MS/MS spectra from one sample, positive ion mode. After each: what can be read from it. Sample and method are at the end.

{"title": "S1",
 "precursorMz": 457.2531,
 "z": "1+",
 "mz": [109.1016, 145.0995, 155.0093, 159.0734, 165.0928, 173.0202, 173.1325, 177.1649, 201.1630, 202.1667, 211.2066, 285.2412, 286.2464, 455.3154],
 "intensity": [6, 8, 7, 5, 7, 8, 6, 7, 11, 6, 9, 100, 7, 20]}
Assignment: The ion is C25H38NaO6+. This ion alone may not settle the call. Observed at 380 s.
Fragment ions: 109.1016 C8H13+; 173.0202 C8H6NaO3+; 173.1325 C13H17+; 201.1630 C15H21+; 285.2412 C17H33O3+

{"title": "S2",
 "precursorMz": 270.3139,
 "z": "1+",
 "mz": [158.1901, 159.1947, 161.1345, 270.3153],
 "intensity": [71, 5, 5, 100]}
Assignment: The ion is C18H40N+. Observed at 384 s.
Fragment ions: 158.1901 C10H24N+; 270.3153 precursor

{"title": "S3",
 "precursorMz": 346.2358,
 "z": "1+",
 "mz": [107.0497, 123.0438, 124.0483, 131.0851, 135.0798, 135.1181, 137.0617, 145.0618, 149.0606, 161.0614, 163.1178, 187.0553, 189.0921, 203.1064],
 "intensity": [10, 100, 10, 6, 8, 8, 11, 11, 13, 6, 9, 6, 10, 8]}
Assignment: The ion is C21H32NO3+. Observed at 387 s.
Fragment ions: 107.0497 C7H7O+; 123.0438 C7H7O2+; 131.0851 C10H11+; 135.0798 C9H11O+; 203.1064 C13H15O2+

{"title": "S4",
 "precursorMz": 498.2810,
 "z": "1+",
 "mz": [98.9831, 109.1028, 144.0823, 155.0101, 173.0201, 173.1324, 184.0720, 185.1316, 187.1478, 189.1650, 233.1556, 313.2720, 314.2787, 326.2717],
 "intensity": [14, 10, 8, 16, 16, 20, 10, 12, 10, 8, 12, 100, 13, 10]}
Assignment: The ion is C22H45NO9P+. Observed at 417 s.
Fragment ions: 98.9831 H4O4P+; 155.0101 C3H8O5P+; 173.0201 C3H10O6P+; 173.1324 C13H17+; 184.0720 C5H15NO4P+; 185.1316 C14H17+; 187.1478 C14H19+; 313.2720 C19H37O3+

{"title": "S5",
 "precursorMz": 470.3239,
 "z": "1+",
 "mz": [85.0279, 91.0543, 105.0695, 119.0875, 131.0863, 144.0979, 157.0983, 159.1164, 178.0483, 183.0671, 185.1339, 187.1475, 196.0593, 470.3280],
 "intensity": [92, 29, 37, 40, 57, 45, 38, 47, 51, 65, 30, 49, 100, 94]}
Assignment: The ion is C29H44NO4+. Observed at 428 s.
Fragment ions: 85.0279 C4H5O2+; 91.0543 C7H7+; 105.0695 C8H9+; 131.0863 C10H11+; 159.1164 C12H15+; 183.0671 C12H9NO+•; 187.1475 C14H19+; 196.0593 C9H10NO4+; 470.3280 precursor

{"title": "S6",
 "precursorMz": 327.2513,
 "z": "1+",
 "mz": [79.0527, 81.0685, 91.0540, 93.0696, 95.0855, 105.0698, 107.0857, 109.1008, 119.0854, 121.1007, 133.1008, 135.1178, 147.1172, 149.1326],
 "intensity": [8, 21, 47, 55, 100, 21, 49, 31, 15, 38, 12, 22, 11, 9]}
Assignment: Ion C19H35O4+, likely [M+H]+ of C19H34O4; structure open. Observed at 449 s.
Fragment ions: 91.0540 C7H7+; 93.0696 C7H9+; 95.0855 C7H11+; 105.0698 C8H9+; 107.0857 C8H11+; 109.1008 C8H13+; 119.0854 C9H11+; 121.1007 C9H13+; 133.1008 C10H13+; 147.1172 C11H15+; 149.1326 C11H17+
Ranked candidates for C19H34O4 [M+H]+: Avocadyne Acetate, C#CCCCCCCCCCCCC(O)CC(O)COC(C)=O: 30%; 1,2-dihydroxyheptadec-16-yn-4-yl acetate, C#CCCCCCCCCCCCC(CC(O)CO)OC(C)=O: 5%; something else: 65%

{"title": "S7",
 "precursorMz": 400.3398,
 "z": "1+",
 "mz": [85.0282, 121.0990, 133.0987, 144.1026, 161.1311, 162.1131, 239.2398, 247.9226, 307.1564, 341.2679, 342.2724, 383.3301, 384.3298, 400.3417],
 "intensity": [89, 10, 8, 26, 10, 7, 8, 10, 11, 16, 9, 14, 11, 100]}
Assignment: Level 3: CAR 16:0 | C23H45NO4 | [M+H]+. Observed at 451 s.
Fragment ions: 85.0282 C4H5O2+; 144.1026 C7H14NO2+; 162.1131 C7H16NO3+; 341.2679 C20H37O4+; 400.3417 precursor

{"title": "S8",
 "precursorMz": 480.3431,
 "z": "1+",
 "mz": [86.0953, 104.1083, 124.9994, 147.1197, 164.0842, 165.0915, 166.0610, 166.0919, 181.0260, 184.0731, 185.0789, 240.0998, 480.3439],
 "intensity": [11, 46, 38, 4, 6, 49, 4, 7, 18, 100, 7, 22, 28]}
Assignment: The ion is C24H51NO6P+. Likely class: Glycerophospholipids. Observed at 467 s.
Fragment ions: 86.0953 C5H12N+; 124.9994 C2H6O4P+; 165.0915 C10H13O2+; 181.0260 C5H10O5P+; 184.0731 C5H15NO4P+; 240.0998 C8H19NO5P+; 480.3439 precursor

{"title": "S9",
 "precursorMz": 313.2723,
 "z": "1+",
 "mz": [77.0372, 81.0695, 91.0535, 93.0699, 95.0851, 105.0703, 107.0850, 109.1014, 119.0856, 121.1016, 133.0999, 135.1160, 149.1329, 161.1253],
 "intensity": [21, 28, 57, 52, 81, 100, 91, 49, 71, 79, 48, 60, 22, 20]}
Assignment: The ion is C19H37O3+. Observed at 489 s.
Fragment ions: 81.0695 C6H9+; 91.0535 C7H7+; 93.0699 C7H9+; 95.0851 C7H11+; 105.0703 C8H9+; 107.0850 C8H11+; 109.1014 C8H13+; 119.0856 C9H11+; 121.1016 C9H13+; 135.1160 C10H15+; 149.1329 C11H17+

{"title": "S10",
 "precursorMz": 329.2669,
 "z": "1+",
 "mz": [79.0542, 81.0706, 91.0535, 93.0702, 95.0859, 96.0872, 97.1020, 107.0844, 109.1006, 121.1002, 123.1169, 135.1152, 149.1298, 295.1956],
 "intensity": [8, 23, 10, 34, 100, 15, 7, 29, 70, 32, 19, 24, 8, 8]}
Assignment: The ion is C19H37O4+. This ion alone may not settle the call. Observed at 536 s.
Fragment ions: 79.0542 C6H7+; 81.0706 C6H9+; 91.0535 C7H7+; 93.0702 C7H9+; 95.0859 C7H11+; 107.0844 C8H11+; 109.1006 C8H13+; 121.1002 C9H13+; 123.1169 C9H15+

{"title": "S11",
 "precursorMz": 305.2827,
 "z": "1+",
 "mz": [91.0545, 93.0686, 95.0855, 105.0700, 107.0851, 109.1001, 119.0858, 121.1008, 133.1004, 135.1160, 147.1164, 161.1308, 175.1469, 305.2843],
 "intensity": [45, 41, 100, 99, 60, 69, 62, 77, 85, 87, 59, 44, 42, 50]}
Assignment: The ion is C21H37O+. Observed at 557 s.
Fragment ions: 91.0545 C7H7+; 95.0855 C7H11+; 105.0700 C8H9+; 107.0851 C8H11+; 109.1001 C8H13+; 119.0858 C9H11+; 121.1008 C9H13+; 133.1004 C10H13+; 135.1160 C10H15+; 147.1164 C11H15+; 175.1469 C13H19+; 305.2843 precursor

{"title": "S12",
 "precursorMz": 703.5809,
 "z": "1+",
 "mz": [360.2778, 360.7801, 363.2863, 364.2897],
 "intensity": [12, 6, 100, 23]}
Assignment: The ion is C42H80NaO6+. This ion alone may not settle the call. Observed at 558 s.
Fragment ions: 363.2863 C21H40NaO3+

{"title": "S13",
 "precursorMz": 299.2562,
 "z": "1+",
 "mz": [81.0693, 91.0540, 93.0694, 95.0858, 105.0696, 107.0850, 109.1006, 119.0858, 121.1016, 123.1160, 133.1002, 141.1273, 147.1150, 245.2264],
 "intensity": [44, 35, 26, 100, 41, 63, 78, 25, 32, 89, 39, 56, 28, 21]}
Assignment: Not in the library, but it fragments like 8-hydroxy-8-(3-octyloxiran-2-yl)octanoic acid (CCCCCCCCC1OC1C(O)CCCCCCC(=O)O) offset by -15.9949 = -O. Ion C18H35O3+, neutral C18H34O3. The formula is firmer than the structure. Observed at 563 s.
Fragment ions: 81.0693 C6H9+; 91.0540 C7H7+; 93.0694 C7H9+; 95.0858 C7H11+; 105.0696 C8H9+; 107.0850 C8H11+; 109.1006 C8H13+; 119.0858 C9H11+; 121.1016 C9H13+; 123.1160 C9H15+; 133.1002 C10H13+; 141.1273 C9H17O+; 245.2264 C18H29+

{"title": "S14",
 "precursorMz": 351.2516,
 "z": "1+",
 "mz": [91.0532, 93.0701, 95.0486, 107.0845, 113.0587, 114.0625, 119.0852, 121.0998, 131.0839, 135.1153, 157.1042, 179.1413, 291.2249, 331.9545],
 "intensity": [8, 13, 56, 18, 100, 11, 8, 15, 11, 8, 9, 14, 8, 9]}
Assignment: The ion is C21H35O4+. Observed at 572 s.
Fragment ions: 91.0532 C7H7+; 93.0701 C7H9+; 95.0486 C6H7O+; 107.0845 C8H11+; 113.0587 C6H9O2+; 119.0852 C9H11+

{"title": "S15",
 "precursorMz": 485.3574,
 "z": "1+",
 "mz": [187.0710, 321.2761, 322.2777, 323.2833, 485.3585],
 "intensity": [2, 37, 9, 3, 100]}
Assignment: Ion C29H50NaO4+, likely [M+Na]+ of C29H50O4; structure open. This ion alone may not settle the call. Observed at 574 s.
Fragment ions: 321.2761 C19H38NaO2+; 485.3585 precursor

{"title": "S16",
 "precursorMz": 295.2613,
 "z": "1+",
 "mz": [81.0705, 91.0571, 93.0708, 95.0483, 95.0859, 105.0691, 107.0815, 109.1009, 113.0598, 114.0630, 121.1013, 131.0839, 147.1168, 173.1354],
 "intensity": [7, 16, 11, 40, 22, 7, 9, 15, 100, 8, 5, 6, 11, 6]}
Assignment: The ion is C19H35O2+. Observed at 586 s.
Fragment ions: 81.0705 C6H9+; 95.0483 C6H7O+; 95.0859 C7H11+; 105.0691 C8H9+; 109.1009 C8H13+; 113.0598 C6H9O2+; 121.1013 C9H13+; 147.1168 C11H15+

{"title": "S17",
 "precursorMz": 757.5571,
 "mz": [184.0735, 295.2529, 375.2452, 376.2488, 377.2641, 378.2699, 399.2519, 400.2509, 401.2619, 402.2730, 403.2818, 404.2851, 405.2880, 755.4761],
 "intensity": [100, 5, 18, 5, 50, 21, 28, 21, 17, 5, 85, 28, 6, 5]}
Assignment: Unassigned. Observed at 590 s.

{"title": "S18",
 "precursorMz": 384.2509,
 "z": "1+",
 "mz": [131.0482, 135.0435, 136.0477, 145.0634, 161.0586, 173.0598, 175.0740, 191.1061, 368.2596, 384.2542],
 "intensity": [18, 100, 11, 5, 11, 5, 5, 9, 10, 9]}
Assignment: The ion is C24H34NO3+. Observed at 603 s.
Fragment ions: 131.0482 C9H7O+; 135.0435 C8H7O2+; 161.0586 C10H9O2+; 173.0598 C11H9O2+; 175.0740 C11H11O2+; 191.1061 C12H15O2+; 384.2542 precursor

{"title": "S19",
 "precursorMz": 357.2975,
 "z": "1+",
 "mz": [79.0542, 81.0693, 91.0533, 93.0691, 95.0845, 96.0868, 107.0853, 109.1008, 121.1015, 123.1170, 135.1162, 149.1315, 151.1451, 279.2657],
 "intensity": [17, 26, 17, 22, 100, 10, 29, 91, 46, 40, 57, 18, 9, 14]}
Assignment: Ion C21H41O4+, likely [M+H]+ of C21H40O4; structure open. Observed at 632 s.
Fragment ions: 79.0542 C6H7+; 81.0693 C6H9+; 91.0533 C7H7+; 93.0691 C7H9+; 95.0845 C7H11+; 107.0853 C8H11+; 109.1008 C8H13+; 121.1015 C9H13+; 123.1170 C9H15+; 135.1162 C10H15+; 149.1315 C11H17+

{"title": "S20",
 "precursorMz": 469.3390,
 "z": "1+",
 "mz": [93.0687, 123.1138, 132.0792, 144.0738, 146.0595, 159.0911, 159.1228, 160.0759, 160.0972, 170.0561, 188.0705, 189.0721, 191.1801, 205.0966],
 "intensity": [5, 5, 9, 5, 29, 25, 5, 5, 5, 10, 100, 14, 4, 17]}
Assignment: The ion is C29H45N2O3+. Observed at 679 s.
Fragment ions: 93.0687 C7H9+; 146.0595 C9H8NO+; 159.0911 C10H11N2+; 160.0759 C10H10NO+; 188.0705 C11H10NO2+; 205.0966 C11H13N2O2+

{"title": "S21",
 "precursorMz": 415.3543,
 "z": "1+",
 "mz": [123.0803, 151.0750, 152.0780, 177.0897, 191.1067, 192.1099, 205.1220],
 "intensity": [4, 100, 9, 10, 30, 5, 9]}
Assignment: Best ion formula, uncertain: C28H47O2+. Likely class: Prenol lipids. Observed at 750 s.
Fragment ions: 123.0803 C8H11O+; 151.0750 C9H11O2+; 191.1067 C12H15O2+; 205.1220 C13H17O2+

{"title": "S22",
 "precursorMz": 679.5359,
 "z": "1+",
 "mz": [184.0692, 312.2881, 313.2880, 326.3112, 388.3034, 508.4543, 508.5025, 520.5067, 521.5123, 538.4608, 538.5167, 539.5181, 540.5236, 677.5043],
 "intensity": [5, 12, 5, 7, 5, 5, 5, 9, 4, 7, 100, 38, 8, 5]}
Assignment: The ion is C36H76N2O7P+. Observed at 758 s.
Fragment ions: 312.2881 C19H38NO2+; 313.2880 C23H37+; 520.5067 C34H66NO2+; 538.4608 C29H65NO5P+; 538.5167 C34H68NO3+

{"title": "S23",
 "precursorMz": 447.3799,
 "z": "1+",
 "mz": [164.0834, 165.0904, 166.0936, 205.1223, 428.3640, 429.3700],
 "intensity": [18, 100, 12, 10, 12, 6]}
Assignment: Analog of alpha-Tocopherol (Cc1c(C)c2c(c(C)c1O)CCC(C)(CCCC(C)CCCC(C)CCCC(C)C)O2); mass difference +15.9949, +O. So [M+H]+ of C29H50O3. The link is tentative. Observed at 795 s.
Fragment ions: 164.0834 C10H12O2+•; 165.0904 C10H13O2+; 205.1223 C13H17O2+

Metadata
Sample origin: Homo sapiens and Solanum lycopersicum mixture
MS platform: maXis
Material: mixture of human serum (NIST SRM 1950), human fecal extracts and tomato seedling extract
Serum percent: 0
Extract: 70/30 methanol/water, SPE Oasis HLB
Data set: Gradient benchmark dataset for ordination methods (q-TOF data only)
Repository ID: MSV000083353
